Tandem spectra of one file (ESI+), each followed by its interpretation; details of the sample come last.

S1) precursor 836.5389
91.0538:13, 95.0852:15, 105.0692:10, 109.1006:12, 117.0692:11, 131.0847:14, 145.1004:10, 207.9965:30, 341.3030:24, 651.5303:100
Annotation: phosphatidylserine; PS 40:6; C46H78NO10P; [M+H]+. RT 12.9 min.
Peak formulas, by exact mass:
  341.3030 C21H41O3+
  145.1004 C11H13+
  131.0847 C10H11+
  117.0692 C9H9+
  109.1006 C8H13+
  105.0692 C8H9+
  95.0852 C7H11+
  91.0538 C7H7+

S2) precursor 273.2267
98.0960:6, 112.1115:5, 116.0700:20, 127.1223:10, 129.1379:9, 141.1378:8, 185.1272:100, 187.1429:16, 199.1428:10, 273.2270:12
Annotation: Likely formula C13H28N4O2 ([M+H]+, ion C13H29N4O2+). RT 16.0 min.
Peak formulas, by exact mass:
  273.2270 precursor
  199.1428 C10H19N2O2+ (loss of C3H10N2)
  187.1429 C9H19N2O2+ (loss of C4H10N2)
  185.1272 C9H17N2O2+ (loss of C4H12N2)
  141.1378 C8H17N2+
  129.1379 C7H17N2+
  127.1223 C7H15N2+
  116.0700 C5H10NO2+
  112.1115 C7H14N+
  98.0960 C6H12N+

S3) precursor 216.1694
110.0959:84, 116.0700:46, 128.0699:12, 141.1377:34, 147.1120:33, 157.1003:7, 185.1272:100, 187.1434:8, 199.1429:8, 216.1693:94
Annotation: Likely formula C10H21N3O2 ([M+H]+, ion C10H22N3O2+). Class: Carboxylic acids and derivatives. RT 5.7 min.
Peak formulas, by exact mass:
  216.1693 precursor
  199.1429 C10H19N2O2+ (loss of NH3)
  187.1434 C9H19N2O2+ (loss of CH3N)
  185.1272 C9H17N2O2+ (loss of CH5N)
  147.1120 C6H15N2O2+ (loss of C4H7N)
  141.1377 C8H17N2+ (loss of C2H5NO2)
  128.0699 C6H10NO2+ (loss of C4H12N2)
  116.0700 C5H10NO2+
  110.0959 C7H12N+

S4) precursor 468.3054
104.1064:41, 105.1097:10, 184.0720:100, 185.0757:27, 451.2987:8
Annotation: Lipid: LPC 14:0 (C22H46NO7P, [M+H]+). RT 11.1 min.
Peak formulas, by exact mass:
  184.0720 C5H15NO4P+
  104.1064 C5H14NO+

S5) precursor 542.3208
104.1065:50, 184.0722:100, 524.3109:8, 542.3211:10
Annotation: Lipid: LPC 20:5 (C28H48NO7P, [M+H]+). RT 10.9 min.
Peak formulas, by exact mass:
  542.3211 precursor
  524.3109 C28H47NO6P+ (loss of H2O)
  184.0722 C5H15NO4P+
  104.1065 C5H14NO+

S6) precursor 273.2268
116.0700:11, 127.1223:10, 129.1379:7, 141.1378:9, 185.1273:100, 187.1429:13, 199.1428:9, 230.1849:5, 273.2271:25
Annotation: Likely formula C13H28N4O2 ([M+H]+, ion C13H29N4O2+). RT 13.8 min.
Peak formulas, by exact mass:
  273.2271 precursor
  230.1849 C11H24N3O2+ (loss of C2H5N)
  199.1428 C10H19N2O2+ (loss of C3H10N2)
  187.1429 C9H19N2O2+ (loss of C4H10N2)
  185.1273 C9H17N2O2+ (loss of C4H12N2)
  141.1378 C8H17N2+
  129.1379 C7H17N2+
  127.1223 C7H15N2+
  116.0700 C5H10NO2+

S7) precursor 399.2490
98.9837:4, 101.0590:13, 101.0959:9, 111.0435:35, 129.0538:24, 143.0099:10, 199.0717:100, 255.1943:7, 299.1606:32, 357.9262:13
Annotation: Tentative: Tri(butoxyethyl)phosphate (C18H39O7P, [M+H]+), CCCCOCCOP(=O)(OCCOCCCC)OCCOCCCC, or a close isomer. Compound class: Organic acids and derivatives / Organic phosphoric acids and derivatives. RT 1.7 min.
Peak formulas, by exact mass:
  299.1606 C12H28O6P+
  199.0717 C6H16O5P+
  143.0099 C2H8O5P+
  101.0959 C6H13O+
  98.9837 H4O4P+

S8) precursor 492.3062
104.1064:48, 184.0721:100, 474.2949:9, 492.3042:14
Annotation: Level 3: LPC 16:2 | C24H46NO7P | [M+H]+. RT 10.0 min.
Peak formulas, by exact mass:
  492.3042 precursor
  474.2949 C24H45NO6P+ (loss of H2O)
  184.0721 C5H15NO4P+
  104.1064 C5H14NO+

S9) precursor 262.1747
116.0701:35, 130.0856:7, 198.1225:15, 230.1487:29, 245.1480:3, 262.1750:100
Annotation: Likely formula C11H23N3O4 ([M+H]+, ion C11H24N3O4+). Class: Carboxylic acids and derivatives. RT 4.7 min.
Peak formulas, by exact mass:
  262.1750 precursor
  245.1480 C11H21N2O4+ (loss of NH3)
  230.1487 C10H20N3O3+ (loss of CH4O)
  198.1225 C9H16N3O2+ (loss of C2H8O2)
  130.0856 C6H12NO2+
  116.0701 C5H10NO2+
Ranked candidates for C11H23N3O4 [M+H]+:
  COC(=O)NCCCCNCCCNC(=O)OC (in silico): 0.22
  something else: 0.78

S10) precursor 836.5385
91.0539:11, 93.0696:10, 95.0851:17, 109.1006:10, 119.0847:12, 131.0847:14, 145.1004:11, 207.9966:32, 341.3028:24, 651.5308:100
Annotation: Fragments are those of a phosphatidylserine. Mass fits PS 40:6, C46H78NO10P, as [M+H]+. RT 14.0 min.
Peak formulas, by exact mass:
  341.3028 C21H41O3+
  145.1004 C11H13+
  131.0847 C10H11+
  119.0847 C9H11+
  109.1006 C8H13+
  95.0851 C7H11+
  93.0696 C7H9+
  91.0539 C7H7+

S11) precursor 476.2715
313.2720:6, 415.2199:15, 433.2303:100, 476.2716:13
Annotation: Likely formula C21H44NO7P ([M+Na]+, ion C21H44NNaO7P+). Class: Glycerophospholipids. RT 16.6 min.
Peak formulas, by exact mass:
  476.2716 precursor
  433.2303 C19H39NaO7P+ (loss of C2H5N)
  415.2199 C19H37NaO6P+ (loss of C2H7NO)
  313.2720 C19H37O3+

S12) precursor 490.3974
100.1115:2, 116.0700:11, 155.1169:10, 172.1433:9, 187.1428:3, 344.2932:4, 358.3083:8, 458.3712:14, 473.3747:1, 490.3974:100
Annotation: Ion formula probably C29H52N3O3+. RT 15.6 min.
Peak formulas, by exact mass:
  490.3974 precursor
  458.3712 C28H48N3O2+ (loss of CH4O)
  358.3083 C24H40NO+
  344.2932 C23H38NO+
  187.1428 C9H19N2O2+
  172.1433 C8H18N3O+
  155.1169 C8H15N2O+
  116.0700 C5H10NO2+
  100.1115 C6H14N+

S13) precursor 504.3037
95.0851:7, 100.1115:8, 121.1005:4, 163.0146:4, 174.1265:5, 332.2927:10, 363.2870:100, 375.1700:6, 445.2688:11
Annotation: lysophosphatidylethanolamine; LPE 20:3; C25H46NO7P; [M+H]+. RT 15.8 min.
Peak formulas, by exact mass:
  445.2688 C23H42O6P+ (loss of C2H5NO)
  363.2870 C23H39O3+
  332.2927 C22H38NO+
  174.1265 C12H16N+
  163.0146 C5H8O4P+
  121.1005 C9H13+
  100.1115 C6H14N+
  95.0851 C7H11+

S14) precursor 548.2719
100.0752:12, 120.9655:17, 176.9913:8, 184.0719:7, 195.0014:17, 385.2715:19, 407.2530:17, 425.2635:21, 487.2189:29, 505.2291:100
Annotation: Ion formula C27H44NNaO7P+; adduct and structure open. Class: Glycerophospholipids. RT 13.2 min.
Peak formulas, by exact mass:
  505.2291 C25H39NaO7P+ (loss of C2H5N)
  487.2189 C25H37NaO6P+ (loss of C2H7NO)
  407.2530 C25H36NaO3+
  385.2715 C25H37O3+
  195.0014 C3H9NaO6P+
  176.9913 C3H7NaO5P+
  100.0752 C5H10NO+

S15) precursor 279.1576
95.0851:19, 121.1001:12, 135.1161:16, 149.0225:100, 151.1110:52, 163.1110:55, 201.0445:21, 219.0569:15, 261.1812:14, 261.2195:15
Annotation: Likely formula C16H22O4 ([M+H]+, ion C16H23O4+). Class: Benzene and substituted derivatives. RT 5.5 min.
Peak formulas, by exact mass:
  163.1110 C11H15O+
  151.1110 C10H15O+
  149.0225 C8H5O3+
  135.1161 C10H15+
  121.1001 C9H13+
  95.0851 C7H11+

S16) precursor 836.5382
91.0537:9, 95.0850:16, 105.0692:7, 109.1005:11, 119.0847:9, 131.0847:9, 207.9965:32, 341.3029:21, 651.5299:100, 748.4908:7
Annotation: Fragments are those of a phosphatidylserine. Mass fits PS 40:6, C46H78NO10P, as [M+H]+. RT 14.9 min.
Peak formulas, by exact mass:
  341.3029 C21H41O3+
  131.0847 C10H11+
  119.0847 C9H11+
  109.1005 C8H13+
  105.0692 C8H9+
  95.0850 C7H11+
  91.0537 C7H7+

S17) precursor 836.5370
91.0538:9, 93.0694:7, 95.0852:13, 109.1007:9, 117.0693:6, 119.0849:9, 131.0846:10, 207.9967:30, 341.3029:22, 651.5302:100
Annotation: Lipid: PS 40:6 (C46H78NO10P, [M+H]+). RT 10.7 min.
Peak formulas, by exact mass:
  341.3029 C21H41O3+
  131.0846 C10H11+
  119.0849 C9H11+
  117.0693 C9H9+
  109.1007 C8H13+
  95.0852 C7H11+
  93.0694 C7H9+
  91.0538 C7H7+

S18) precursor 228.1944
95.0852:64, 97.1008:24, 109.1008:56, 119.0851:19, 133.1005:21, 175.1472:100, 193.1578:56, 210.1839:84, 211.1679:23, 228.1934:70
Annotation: Ion formula C13H26NO2+; adduct and structure open. Class: Fatty Acyls. RT 5.3 min.
Peak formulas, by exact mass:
  228.1934 precursor
  211.1679 C13H23O2+ (loss of NH3)
  210.1839 C13H24NO+ (loss of H2O)
  193.1578 C13H21O+ (loss of H2O + NH3)
  175.1472 C13H19+ (loss of 2 H2O + NH3)
  133.1005 C10H13+ (loss of C3H13NO2)
  119.0851 C9H11+
  109.1008 C8H13+
  97.1008 C7H13+
  95.0852 C7H11+

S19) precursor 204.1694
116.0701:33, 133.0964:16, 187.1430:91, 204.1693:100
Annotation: Ion formula C9H22N3O2+; adduct and structure open. RT 7.7 min.
Peak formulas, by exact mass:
  204.1693 precursor
  187.1430 C9H19N2O2+ (loss of NH3)
  133.0964 C5H13N2O2+ (loss of C4H9N)
  116.0701 C5H10NO2+ (loss of C4H12N2)
Ranked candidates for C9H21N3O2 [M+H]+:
  methyl N-[3-(4-aminobutylamino)propyl]carbamate, COC(=O)NCCCNCCCCN: 0.10
  NCCCNCCCCNC(=O)CO (in silico): 0.03
  methyl N-[4-(3-aminopropylamino)butyl]carbamate, COC(=O)NCCCCNCCCN (in silico): 0.03
  something else: 0.84

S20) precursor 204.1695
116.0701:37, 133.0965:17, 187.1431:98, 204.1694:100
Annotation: Ion formula C9H22N3O2+; adduct and structure open. RT 6.7 min.
Peak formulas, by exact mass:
  204.1694 precursor
  187.1431 C9H19N2O2+ (loss of NH3)
  133.0965 C5H13N2O2+ (loss of C4H9N)
  116.0701 C5H10NO2+ (loss of C4H12N2)

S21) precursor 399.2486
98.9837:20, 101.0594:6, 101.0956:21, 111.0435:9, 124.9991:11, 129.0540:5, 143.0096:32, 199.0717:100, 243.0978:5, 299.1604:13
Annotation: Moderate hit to Tri(butoxyethyl)phosphate, CCCCOCCOP(=O)(OCCOCCCC)OCCOCCCC; C18H39O7P as [M+H]+. The formula is firmer than the structure. Compound class: Organic acids and derivatives > Organic phosphoric acids and derivatives. RT 9.7 min.
Peak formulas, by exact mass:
  299.1604 C12H28O6P+
  243.0978 C8H20O6P+
  199.0717 C6H16O5P+
  143.0096 C2H8O5P+
  124.9991 C2H6O4P+

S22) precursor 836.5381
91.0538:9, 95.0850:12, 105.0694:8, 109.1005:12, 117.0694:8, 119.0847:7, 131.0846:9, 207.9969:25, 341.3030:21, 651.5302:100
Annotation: Level 3: PS 40:6 | C46H78NO10P | [M+H]+. RT 6.5 min.
Peak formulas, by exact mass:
  341.3030 C21H41O3+
  131.0846 C10H11+
  119.0847 C9H11+
  117.0694 C9H9+
  109.1005 C8H13+
  105.0694 C8H9+
  95.0850 C7H11+
  91.0538 C7H7+

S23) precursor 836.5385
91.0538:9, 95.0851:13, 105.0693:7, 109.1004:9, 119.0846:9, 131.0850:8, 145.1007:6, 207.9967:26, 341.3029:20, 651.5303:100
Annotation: phosphatidylserine; PS 40:6; C46H78NO10P; [M+H]+. Only the total of carbons and double bonds is known. RT 7.5 min.
Peak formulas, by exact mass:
  341.3029 C21H41O3+
  145.1007 C11H13+
  131.0850 C10H11+
  119.0846 C9H11+
  109.1004 C8H13+
  105.0693 C8H9+
  95.0851 C7H11+
  91.0538 C7H7+

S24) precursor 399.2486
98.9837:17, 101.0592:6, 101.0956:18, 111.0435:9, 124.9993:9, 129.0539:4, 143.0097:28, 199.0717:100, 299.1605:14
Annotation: [M+H]+ of C18H39O7P: Tri(butoxyethyl)phosphate, CCCCOCCOP(=O)(OCCOCCCC)OCCOCCCC, or an isomer much like it. Class: Organic phosphoric acids and derivatives. RT 8.6 min.
Peak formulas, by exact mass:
  299.1605 C12H28O6P+
  199.0717 C6H16O5P+
  143.0097 C2H8O5P+
  129.0539 C6H9O3+
  124.9993 C2H6O4P+
  111.0435 C6H7O2+
  101.0956 C6H13O+
  101.0592 C5H9O2+
  98.9837 H4O4P+
Ranked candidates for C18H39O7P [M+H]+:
  Tri(butoxyethyl)phosphate, CCCCOCCOP(=O)(OCCOCCCC)OCCOCCCC: 0.46
  something else: 0.54

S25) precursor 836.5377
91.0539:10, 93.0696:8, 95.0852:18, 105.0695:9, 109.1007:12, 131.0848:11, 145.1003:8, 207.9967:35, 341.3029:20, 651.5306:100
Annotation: Level 3: PS 40:6 | C46H78NO10P | [M+H]+. RT 11.7 min.
Peak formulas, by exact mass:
  341.3029 C21H41O3+
  145.1003 C11H13+
  131.0848 C10H11+
  109.1007 C8H13+
  105.0695 C8H9+
  95.0852 C7H11+
  93.0696 C7H9+
  91.0539 C7H7+

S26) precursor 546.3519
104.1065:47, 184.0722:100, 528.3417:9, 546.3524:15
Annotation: LPC 20:3, C28H52NO7P, [M+H]+; lysophosphatidylcholine by its class-specific fragments. RT 15.2 min.
Peak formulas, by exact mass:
  546.3524 precursor
  528.3417 C28H51NO6P+ (loss of H2O)
  184.0722 C5H15NO4P+
  104.1065 C5H14NO+

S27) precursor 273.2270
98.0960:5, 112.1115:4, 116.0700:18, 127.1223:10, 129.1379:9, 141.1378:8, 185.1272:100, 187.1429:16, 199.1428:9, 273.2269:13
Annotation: Likely formula C13H28N4O2 ([M+H]+, ion C13H29N4O2+). RT 14.9 min.
Peak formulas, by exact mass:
  273.2269 precursor
  199.1428 C10H19N2O2+ (loss of C3H10N2)
  187.1429 C9H19N2O2+ (loss of C4H10N2)
  185.1272 C9H17N2O2+ (loss of C4H12N2)
  141.1378 C8H17N2+
  129.1379 C7H17N2+
  127.1223 C7H15N2+
  116.0700 C5H10NO2+
  112.1115 C7H14N+
  98.0960 C6H12N+

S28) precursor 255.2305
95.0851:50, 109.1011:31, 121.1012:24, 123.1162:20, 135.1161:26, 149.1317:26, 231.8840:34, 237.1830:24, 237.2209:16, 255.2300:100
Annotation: Ion formula C16H31O2+; adduct and structure open. RT 1.0 min.
Peak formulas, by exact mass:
  255.2300 precursor
  237.2209 C16H29O+ (loss of H2O)
  135.1161 C10H15+
  123.1162 C9H15+
  121.1012 C9H13+
  109.1011 C8H13+
  95.0851 C7H11+

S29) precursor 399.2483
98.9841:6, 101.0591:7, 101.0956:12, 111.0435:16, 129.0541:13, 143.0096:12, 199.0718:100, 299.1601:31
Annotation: C18H39O7P, [M+H]+: Tri(butoxyethyl)phosphate or an isomer (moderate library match). CCCCOCCOP(=O)(OCCOCCCC)OCCOCCCC. Compound class: Organic acids and derivatives / Organic phosphoric acids and derivatives. RT 4.5 min.
Peak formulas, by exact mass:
  299.1601 C12H28O6P+
  199.0718 C6H16O5P+
  143.0096 C2H8O5P+
  101.0956 C6H13O+
  98.9841 H4O4P+

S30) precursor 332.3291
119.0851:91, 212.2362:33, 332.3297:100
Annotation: Ion formula C23H42N+; adduct and structure open. Class: Benzene and substituted derivatives. RT 13.7 min.
Peak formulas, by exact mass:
  332.3297 precursor
  212.2362 C14H30N+
  119.0851 C9H11+

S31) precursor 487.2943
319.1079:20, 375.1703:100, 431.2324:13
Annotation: Likely formula C29H43O4P ([M+H]+, ion C29H44O4P+). Class: Organic phosphoric acids and derivatives. RT 10.7 min.
Peak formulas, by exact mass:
  431.2324 C25H36O4P+ (loss of C4H8)
  375.1703 C21H28O4P+
  319.1079 C17H20O4P+
Ranked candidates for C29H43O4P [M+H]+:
  CC(C)(C)c1cc2c(c(C(C)(C)C)c1)OP(=O)(O)Oc1c(cc(C(C)(C)C)cc1C(C)(C)C)C2: 0.52
  CC(C)(C)c1ccc2c(C(C)(C)C)c1Cc1c(C(C)(C)C)ccc(c1C(C)(C)C)OP(=O)(O)O2: 0.04
  COP1(=O)Oc2c(cc(C(C)(C)C)cc2C(C)(C)C)-c2cc(C(C)(C)C)cc(C(C)(C)C)c2O1: 0.04
  CC(C)(C)c1cc2c(c(C(C)(C)C)c1)Cc1c(cc(C(C)(C)C)cc1C(C)(C)C)OP(=O)(O)O2: 0.04
  something else: 0.36

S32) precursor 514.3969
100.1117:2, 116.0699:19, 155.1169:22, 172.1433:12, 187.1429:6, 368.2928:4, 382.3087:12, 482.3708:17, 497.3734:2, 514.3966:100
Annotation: Ion formula probably C31H52N3O3+. RT 15.0 min.
Peak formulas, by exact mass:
  514.3966 precursor
  482.3708 C30H48N3O2+ (loss of CH4O)
  382.3087 C26H40NO+
  368.2928 C25H38NO+
  187.1429 C9H19N2O2+
  172.1433 C8H18N3O+
  155.1169 C8H15N2O+
  116.0699 C5H10NO2+
  100.1117 C6H14N+

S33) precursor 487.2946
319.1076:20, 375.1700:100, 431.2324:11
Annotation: Likely formula C29H43O4P ([M+H]+, ion C29H44O4P+). Class: Organic phosphoric acids and derivatives. RT 9.7 min.
Peak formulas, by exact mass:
  431.2324 C25H36O4P+ (loss of C4H8)
  375.1700 C21H28O4P+
  319.1076 C17H20O4P+
Ranked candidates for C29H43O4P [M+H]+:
  CC(C)(C)c1cc2c(c(C(C)(C)C)c1)OP(=O)(O)Oc1c(cc(C(C)(C)C)cc1C(C)(C)C)C2: 0.52
  CC(C)(C)c1ccc2c(C(C)(C)C)c1Cc1c(C(C)(C)C)ccc(c1C(C)(C)C)OP(=O)(O)O2: 0.04
  COP1(=O)Oc2c(cc(C(C)(C)C)cc2C(C)(C)C)-c2cc(C(C)(C)C)cc(C(C)(C)C)c2O1: 0.04
  CC(C)(C)c1cc2c(c(C(C)(C)C)c1)Cc1c(cc(C(C)(C)C)cc1C(C)(C)C)OP(=O)(O)O2: 0.04
  something else: 0.36

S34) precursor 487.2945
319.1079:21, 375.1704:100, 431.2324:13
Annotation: Likely formula C29H43O4P ([M+H]+, ion C29H44O4P+). Class: Organic phosphoric acids and derivatives. RT 11.8 min.
Peak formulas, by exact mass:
  431.2324 C25H36O4P+ (loss of C4H8)
  375.1704 C21H28O4P+
  319.1079 C17H20O4P+
Ranked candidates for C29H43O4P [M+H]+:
  CC(C)(C)c1cc2c(c(C(C)(C)C)c1)OP(=O)(O)Oc1c(cc(C(C)(C)C)cc1C(C)(C)C)C2: 0.52
  CC(C)(C)c1ccc2c(C(C)(C)C)c1Cc1c(C(C)(C)C)ccc(c1C(C)(C)C)OP(=O)(O)O2: 0.04
  COP1(=O)Oc2c(cc(C(C)(C)C)cc2C(C)(C)C)-c2cc(C(C)(C)C)cc(C(C)(C)C)c2O1: 0.04
  CC(C)(C)c1cc2c(c(C(C)(C)C)c1)Cc1c(cc(C(C)(C)C)cc1C(C)(C)C)OP(=O)(O)O2: 0.04
  something else: 0.36

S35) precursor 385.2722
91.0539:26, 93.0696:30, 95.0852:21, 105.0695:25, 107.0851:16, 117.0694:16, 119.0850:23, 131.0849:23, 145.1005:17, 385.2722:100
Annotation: Ion formula C25H37O3+; adduct and structure open. RT 2.9 min.
Peak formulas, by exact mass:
  385.2722 precursor
  145.1005 C11H13+
  131.0849 C10H11+
  119.0850 C9H11+
  117.0694 C9H9+
  107.0851 C8H11+
  105.0695 C8H9+
  95.0852 C7H11+
  93.0696 C7H9+
  91.0539 C7H7+

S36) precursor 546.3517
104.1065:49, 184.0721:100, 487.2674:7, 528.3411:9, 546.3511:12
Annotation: Fragments are those of a lysophosphatidylcholine. Mass fits LPC 20:3, C28H52NO7P, as [M+H]+. RT 16.8 min.
Peak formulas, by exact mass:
  546.3511 precursor
  528.3411 C28H51NO6P+ (loss of H2O)
  184.0721 C5H15NO4P+
  104.1065 C5H14NO+

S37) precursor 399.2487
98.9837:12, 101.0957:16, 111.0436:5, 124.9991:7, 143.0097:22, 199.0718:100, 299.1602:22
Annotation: C18H39O7P, [M+H]+: Tri(butoxyethyl)phosphate or an isomer (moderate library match). CCCCOCCOP(=O)(OCCOCCCC)OCCOCCCC. Belongs to Organic phosphoric acids and derivatives. RT 11.0 min.
Peak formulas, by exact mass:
  299.1602 C12H28O6P+
  199.0718 C6H16O5P+
  143.0097 C2H8O5P+
  124.9991 C2H6O4P+
  101.0957 C6H13O+
  98.9837 H4O4P+

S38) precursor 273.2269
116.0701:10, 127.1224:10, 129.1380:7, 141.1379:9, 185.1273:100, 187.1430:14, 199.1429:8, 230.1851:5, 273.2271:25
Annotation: Likely formula C13H28N4O2 ([M+H]+, ion C13H29N4O2+). RT 12.6 min.
Peak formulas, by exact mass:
  273.2271 precursor
  230.1851 C11H24N3O2+ (loss of C2H5N)
  199.1429 C10H19N2O2+ (loss of C3H10N2)
  187.1430 C9H19N2O2+ (loss of C4H10N2)
  185.1273 C9H17N2O2+ (loss of C4H12N2)
  141.1379 C8H17N2+
  129.1380 C7H17N2+
  127.1224 C7H15N2+
  116.0701 C5H10NO2+

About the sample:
Species: Mus musculus
Mass spectrometer: LTQ Orbitrap Velos Pro
Study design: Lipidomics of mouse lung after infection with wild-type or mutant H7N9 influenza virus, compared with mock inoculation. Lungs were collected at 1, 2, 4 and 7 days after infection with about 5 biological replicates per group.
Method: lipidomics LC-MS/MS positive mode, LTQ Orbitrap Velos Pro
Material: lung
Time: 4 days
Data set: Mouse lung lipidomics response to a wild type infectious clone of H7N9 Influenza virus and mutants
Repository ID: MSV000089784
